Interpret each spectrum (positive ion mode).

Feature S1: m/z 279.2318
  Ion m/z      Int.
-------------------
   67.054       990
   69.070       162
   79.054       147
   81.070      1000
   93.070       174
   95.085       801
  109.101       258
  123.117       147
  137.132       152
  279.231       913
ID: Ion formula C18H31O2+; adduct and structure open. Likely class: Fatty Acyls. Elutes at 5.8 min.
Peak formulas, by exact mass: 67.054 C5H7+; 69.070 C5H9+; 79.054 C6H7+; 81.070 C6H9+; 93.070 C7H9+; 95.085 C7H11+; 109.101 C8H13+; 123.117 C9H15+; 137.132 C10H17+; 279.231 C18H31O2+ (precursor)

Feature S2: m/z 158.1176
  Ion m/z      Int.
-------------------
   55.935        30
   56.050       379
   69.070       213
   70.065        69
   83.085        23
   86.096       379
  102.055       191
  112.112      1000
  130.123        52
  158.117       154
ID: Likely formula C8H15NO2 ([M+H]+, ion C8H16NO2+). Elutes at 5.8 min.
Peak formulas, by exact mass: 56.050 C3H6N+; 69.070 C5H9+ (C3H7NO2 lost); 70.065 C4H8N+ (C4H8O2 lost); 86.096 C5H12N+ (C3H4O2 lost); 102.055 C4H8NO2+ (C4H8 lost); 112.112 C7H14N+ (CH2O2 lost); 130.123 C7H16NO+ (CO lost); 158.117 C8H16NO2+ (precursor)
Ranked candidates for C8H15NO2 [M+H]+: 2-(ethenylamino)-4-methylpentanoic acid, C=CNC(CC(C)C)C(=O)O, p=0.13; 2-methyl-4-(2-methylpropyl)-1,3-oxazolidin-5-one, CC(C)CC1NC(C)OC1=O, p=0.04; none of these, p=0.83

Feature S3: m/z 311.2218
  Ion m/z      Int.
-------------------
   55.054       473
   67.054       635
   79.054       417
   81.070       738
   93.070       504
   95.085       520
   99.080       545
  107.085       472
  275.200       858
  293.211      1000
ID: Ion formula C18H31O4+; adduct and structure open. Elutes at 5.8 min.
Peak formulas, by exact mass: 55.054 C4H7+; 67.054 C5H7+; 79.054 C6H7+; 81.070 C6H9+; 93.070 C7H9+; 95.085 C7H11+; 99.080 C6H11O+; 107.085 C8H11+; 275.200 C18H27O2+ (2 H2O lost); 293.211 C18H29O3+ (H2O lost)

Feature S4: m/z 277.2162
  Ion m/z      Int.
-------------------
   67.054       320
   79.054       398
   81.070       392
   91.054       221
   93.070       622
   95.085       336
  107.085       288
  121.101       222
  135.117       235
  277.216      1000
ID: Ion formula C18H29O2+; adduct and structure open. Elutes at 5.8 min.
Peak formulas, by exact mass: 67.054 C5H7+; 79.054 C6H7+; 81.070 C6H9+; 91.054 C7H7+; 93.070 C7H9+; 95.085 C7H11+; 107.085 C8H11+; 121.101 C9H13+; 135.117 C10H15+; 277.216 C18H29O2+ (precursor)

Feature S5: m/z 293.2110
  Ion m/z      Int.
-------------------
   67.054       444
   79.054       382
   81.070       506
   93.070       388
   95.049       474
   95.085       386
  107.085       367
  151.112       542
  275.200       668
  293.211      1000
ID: Ion formula C18H29O3+; adduct and structure open. Likely class: Fatty Acyls. Elutes at 5.8 min.
Peak formulas, by exact mass: 67.054 C5H7+; 79.054 C6H7+; 81.070 C6H9+; 93.070 C7H9+; 95.049 C6H7O+; 95.085 C7H11+; 107.085 C8H11+; 151.112 C10H15O+; 275.200 C18H27O2+ (H2O lost); 293.211 C18H29O3+ (precursor)

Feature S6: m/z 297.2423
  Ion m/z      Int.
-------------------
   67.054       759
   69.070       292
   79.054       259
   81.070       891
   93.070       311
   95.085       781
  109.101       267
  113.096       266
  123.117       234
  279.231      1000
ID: Ion formula C18H33O3+; adduct and structure open. Elutes at 5.8 min.
Peak formulas, by exact mass: 67.054 C5H7+; 69.070 C5H9+; 79.054 C6H7+; 81.070 C6H9+; 93.070 C7H9+; 95.085 C7H11+; 109.101 C8H13+; 113.096 C7H13O+; 123.117 C9H15+; 279.231 C18H31O2+ (H2O lost)

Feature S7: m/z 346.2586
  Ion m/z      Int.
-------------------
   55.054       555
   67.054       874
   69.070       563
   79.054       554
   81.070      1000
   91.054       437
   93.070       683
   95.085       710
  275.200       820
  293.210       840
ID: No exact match. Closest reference: alprostadil, CCCCCC(O)C=CC1C(O)CC(=O)C1CCCCCCC(=O)O ([M+NH4]+ 372.2744), shifted by -26.0157 (-C2H2). Likely C18H32O5, observed as [M+NH4]+. The scaffold is a hypothesis. Elutes at 5.8 min.
Peak formulas, by exact mass: 55.054 C4H7+; 67.054 C5H7+; 69.070 C5H9+; 79.054 C6H7+; 81.070 C6H9+; 91.054 C7H7+; 93.070 C7H9+; 95.085 C7H11+; 275.200 C18H27O2+ (H9NO3 lost); 293.210 C18H29O3+ (2 H2O + NH3 lost)

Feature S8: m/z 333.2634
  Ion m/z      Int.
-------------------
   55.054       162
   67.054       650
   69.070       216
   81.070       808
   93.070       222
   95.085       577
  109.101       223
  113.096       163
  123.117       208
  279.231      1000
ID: Likely formula C18H36O5 ([M+H]+, ion C18H37O5+). Likely class: Fatty Acyls. Elutes at 5.8 min.
Peak formulas, by exact mass: 55.054 C4H7+; 67.054 C5H7+; 69.070 C5H9+; 81.070 C6H9+; 93.070 C7H9+; 95.085 C7H11+; 109.101 C8H13+; 113.096 C7H13O+; 123.117 C9H15+; 279.231 C18H31O2+ (3 H2O lost)
Ranked candidates for C18H36O5 [M+H]+: CCCCCC(O)C(O)CC(O)CCCCCCCCC(=O)O (in silico), p=0.05; 9,10,13-trihydroxystearic acid, CCCCCC(O)CCC(O)C(O)CCCCCCCC(=O)O, p=0.04; 9,12,13-trihydroxyoctadecanoic acid, CCCCCC(O)C(O)CCC(O)CCCCCCCC(=O)O (in silico), p=0.03; none of these, p=0.88

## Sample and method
Source: Mus musculus
Instrument: Q Exactive
Dataset: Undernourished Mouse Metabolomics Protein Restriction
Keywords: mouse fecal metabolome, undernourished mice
